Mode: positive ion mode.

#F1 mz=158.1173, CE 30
large: 86.097 [C5H12N+ (C3H4O2 lost)]; 112.076 [C6H10NO+ (C2H6O lost)]; 158.117 [precursor]
medium: 125.003; 146.961; 70.066 [C4H8N+ (C4H8O2 lost)]; 72.081 [C4H10N+ (C4H6O2 lost)]; 69.070 [C5H9+ (C3H7NO2 lost)]; 112.112 [C7H14N+ (CH2O2 lost)]; 116.071 [C5H10NO2+ (C3H6 lost)]; 55.935; 153.956; 128.951; 140.070
small: 97.008; 141.018; 135.970; 117.960; 106.992; 102.055 [C4H8NO2+ (C4H8 lost)]; 118.086 [C5H12NO2+ (C3H4 lost)]; 98.061 [C5H8NO+ (C3H8O lost)]; 135.945; 95.086 [C7H11+ (CH5NO2 lost)]; 84.045 [C4H6NO+ (C4H10O lost)]; 88.969; 125.961; 115.964; 90.055 [C3H8NO2+ (C5H8 lost)]; 148.018; 84.081; 133.974; 87.100; 113.059; 130.064; 97.065
Identity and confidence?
C8H16NO2+; most likely C8H15NO2 as [M+H]+. No structure assigned. (p = 0.92). Eluted at 8.6 min.

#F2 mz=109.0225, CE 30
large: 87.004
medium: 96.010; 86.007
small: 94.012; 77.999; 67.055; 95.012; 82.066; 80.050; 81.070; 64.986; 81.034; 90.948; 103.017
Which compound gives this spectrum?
Not annotated. Eluted at 8.6 min.

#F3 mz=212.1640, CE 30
large: 97.065 [C6H9O+ (C6H13NO lost)]; 195.138 [C12H19O2+ (NH3 lost)]
medium: 212.164 [precursor]; 86.097 [C5H12N+ (C7H10O2 lost)]; 109.101 [C8H13+ (C4H9NO2 lost)]; 71.050 [C4H7O+ (C8H15NO lost)]; 72.081 [C4H10N+ (C8H12O2 lost)]; 70.066 [C4H8N+ (C8H14O2 lost)]; 95.086 [C7H11+ (C5H11NO2 lost)]; 195.076; 185.070; 67.055 [C5H7+ (C7H15NO2 lost)]; 135.117 [C10H15+ (C2H7NO2 lost)]; 81.070 [C6H9+ (C6H13NO2 lost)]
small: 177.127 [C12H17O+ (H2O + NH3 lost)]; 98.060 [C5H8NO+ (C7H14O lost)]; 93.070 [C7H9+ (C5H13NO2 lost)]; 154.062; 125.096 [C8H13O+ (C4H9NO lost)]; 83.086 [C6H11+ (C6H11NO2 lost)]; 133.101 [C10H13+ (C2H9NO2 lost)]; 147.945; 87.044 [C4H7O2+ (C8H15N lost)]; 135.081 [C9H11O+ (C3H11NO lost)]; 88.076 [C4H10NO+ (C8H12O lost)]; 149.132 [C11H17+ (CH5NO2 lost)]; 107.086 [C8H11+ (C4H11NO2 lost)]; 170.117; 86.060 [C4H8NO+ (C8H14O lost)]; 69.070 [C5H9+ (C7H13NO2 lost)]; 88.953; 194.080; 171.149; 149.096; 159.117; 196.141
Annotation?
Ion formula C12H22NO2+; adduct and structure open. (p = 0.96). Eluted at 8.6 min.

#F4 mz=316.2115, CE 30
large: 99.081 [C6H11O+]; 316.212 [precursor]
medium: 102.092 [C5H12NO+]; 81.070 [C6H9+]
small: 149.096 [C10H13O+ (C6H17NO4 lost)]; 60.082 [C3H10N+]; 123.117 [C9H15+ (C7H15NO5 lost)]; 173.117; 60.045; 100.083; 138.876; 85.028
Best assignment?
Ion formula C16H30NO5+; adduct and structure open. (p = 0.99). Eluted at 8.6 min.

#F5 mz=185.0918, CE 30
large: 144.065 [C6H10NO3+ (C2H3N lost)]; 185.092 [precursor]; 98.060 [C5H8NO+ (C3H5NO2 lost)]; 84.960; 149.071 [C8H9N2O+ (2 H2O lost)]; 140.071 [C7H10NO2+ (CH3NO lost)]; 167.081 [C8H11N2O2+ (H2O lost)]; 117.980
medium: 126.055 [C6H8NO2+ (C2H5NO lost)]; 132.967; 70.066 [C4H8N+ (C4H5NO3 lost)]; 137.070 [C7H9N2O+ (CH4O2 lost)]; 143.997; 84.045 [C4H6NO+ (C4H7NO2 lost)]; 140.107; 114.956; 86.097 [C5H12N+ (C3HNO3 lost)]; 161.969; 107.061 [C6H7N2+ (C2H6O3 lost)]; 114.055 [C5H8NO2+ (C3H5NO lost)]; 138.055 [C7H8NO2+ (CH5NO lost)]; 102.971; 158.081 [C7H12NO3+ (HCN lost)]; 116.972; 88.022; 71.050 [C4H7O+ (C4H6N2O2 lost)]; 162.007; 133.974
small: 121.076 [C7H9N2+ (CH2O2 + H2O lost)]; 85.029 [C4H5O2+ (C4H8N2O lost)]; 93.058; 168.066 [C8H10NO3+ (NH3 lost)]; 140.143; 120.981; 138.103; 115.964
Which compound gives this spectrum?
Ion formula C8H13N2O3+; adduct and structure open. (p = 0.99). Eluted at 8.6 min.

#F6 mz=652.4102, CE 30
large: 89.060 [C4H9O2+]
medium: 133.086 [C6H13O3+]; 87.044 [C4H7O2+]
small: 177.112 [C8H17O4+]; 107.070; 131.070 [C6H11O3+]; 73.065 [C4H9O+]; 130.086; 70.066; 90.064
Which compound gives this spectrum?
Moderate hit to HO-PEG14-OH, OCCOCCOCCOCCOCCOCCOCCOCCOCCOCCOCCOCCOCCOCCO; C28H58O15 as [M+NH4]+. The formula is firmer than the structure. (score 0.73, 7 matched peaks). Eluted at 8.6 min.

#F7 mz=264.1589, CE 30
large: 149.096 [C10H13O+ (C5H9NO2 lost)]; 264.159 [precursor]
medium: 88.076 [C4H10NO+ (C11H12O2 lost)]; 128.107 [C7H14NO+ (C8H8O2 lost)]; 177.091 [C11H13O2+ (C4H9NO lost)]
small: 150.099; 225.042
What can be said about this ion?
Ion formula C15H22NO3+; adduct and structure open. Class: Organooxygen compounds. (p = 1.00). Eluted at 8.7 min.

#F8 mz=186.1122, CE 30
large: 86.097 [C5H12N+ (C4H4O3 lost)]
medium: 158.117 [C8H16NO2+ (CO lost)]; 186.113 [precursor]; 88.022; 140.071 [C7H10NO2+ (C2H6O lost)]; 144.065 [C6H10NO3+ (C3H6 lost)]; 126.055 [C6H8NO2+ (C3H8O lost)]; 140.107 [C8H14NO+ (CH2O2 lost)]; 98.060 [C5H8NO+ (C4H8O2 lost)]; 149.071; 84.960
small: 181.951; 123.946; 84.045 [C4H6NO+ (C5H10O2 lost)]; 70.066 [C4H8N+ (C5H8O3 lost)]; 167.082; 85.029 [C4H5O2+ (C5H11NO lost)]; 146.961; 114.055 [C5H8NO2+ (C4H8O lost)]; 158.081 [C7H12NO3+ (C2H4 lost)]; 163.940; 83.086 [C6H11+ (C3H5NO3 lost)]; 140.143; 55.935; 99.044 [C5H7O2+ (C4H9NO lost)]; 126.091 [C7H12NO+ (C2H4O2 lost)]; 168.102 [C9H14NO2+ (H2O lost)]; 168.066; 127.039; 105.935; 102.055; 87.100; 130.050; 112.076; 153.956; 146.060
What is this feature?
Ion formula C9H16NO3+; adduct and structure open. (p = 0.98). Eluted at 8.7 min.

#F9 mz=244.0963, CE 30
large: 244.096 [precursor]; 216.102 [C13H14NO2+ (CO lost)]
small: 113.035; 200.071 [C12H10NO2+ (C2H4O lost)]; 198.091; 199.063 [C12H9NO2+•]; 112.051; 172.075; 217.105; 86.097; 70.066 [C4H8N+ (C10H6O3 lost)]; 120.081; 57.071; 216.123; 226.086; 197.128; 170.097; 188.107; 156.038; 197.089; 102.091; 182.059; 112.112; 171.067; 144.080; 97.065; 53.985
Identity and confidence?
C14H14NO3+; most likely C14H13NO3 as [M+H]+. No structure assigned. (p = 0.97). Eluted at 8.7 min.
Candidates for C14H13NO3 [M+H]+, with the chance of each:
- 9-(2-hydroxyethyl)carbazole-3,6-diol, OCCn1c2ccc(O)cc2c2cc(O)ccc21: 0.21
- 9-(2-hydroxyethyl)carbazole-2,7-diol, OCCn1c2cc(O)ccc2c2ccc(O)cc21: 0.14
- 9-(2-hydroxyethyl)carbazole-2,3-diol, OCCn1c2ccccc2c2cc(O)c(O)cc21: 0.11
- 9-(2-hydroxyethyl)carbazole-3,4-diol, OCCn1c2ccccc2c2c(O)c(O)ccc21: 0.05
- 9-(2-hydroxyethyl)carbazole-4,5-diol, OCCn1c2cccc(O)c2c2c(O)cccc21: 0.03
- none of these: 0.46

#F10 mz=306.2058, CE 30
large: 206.117 [C12H16NO2+ (C6H12O lost)]; 306.206 [precursor]
medium: 149.060 [C9H9O2+ (C9H19NO lost)]; 166.086 [C9H12NO2+ (C9H16O lost)]
small: 207.121; 85.065 [C5H9O+]; 105.033 [C7H5O+]; 123.117 [C9H15+ (C9H13NO3 lost)]; 250.143; 184.169; 150.063; 57.071; 167.090; 266.078; 83.086; 84.081
Identity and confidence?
C18H28NO3+; most likely C18H27NO3 as [M+H]+. No structure assigned. Class: Benzene and substituted derivatives. (p = 0.99). Eluted at 8.7 min.
Candidates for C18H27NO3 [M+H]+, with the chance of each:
- CC1(C)CC(O)CC(C)(C)N1CCOC(=O)c1ccccc1 (in silico): 0.20
- none of these: 0.80

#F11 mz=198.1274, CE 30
large: 91.055 [C7H7+ (C7H9N lost)]
medium: 198.128 [precursor]
small: 181.101 [C14H13+ (NH3 lost)]; 106.065; 92.058; 125.003
What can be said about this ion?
Ion formula C14H16N+; adduct and structure open. Class: Benzene and substituted derivatives. (p = 1.00). Eluted at 8.8 min.

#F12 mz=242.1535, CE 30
large: 91.055 [C7H7+ (C9H13NO lost)]
medium: 242.153 [precursor]; 181.101 [C14H13+ (C2H7NO lost)]; 150.091 [C9H12NO+ (C7H8 lost)]
small: 134.096 [C9H12N+ (C7H8O lost)]; 74.061; 92.058; 182.104
What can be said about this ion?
Ion formula C16H20NO+; adduct and structure open. Class: Benzene and substituted derivatives. (p = 1.00). Eluted at 8.8 min.

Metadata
Species: Mus musculus
Acquired on: Thermo Q Exactive Orbitrap
Sample: method: positive mode; strain: C57BL/6; treatment: unilateral ischemia-reperfusion (UIR); material: kidney; time: day 21 after surgery
Title: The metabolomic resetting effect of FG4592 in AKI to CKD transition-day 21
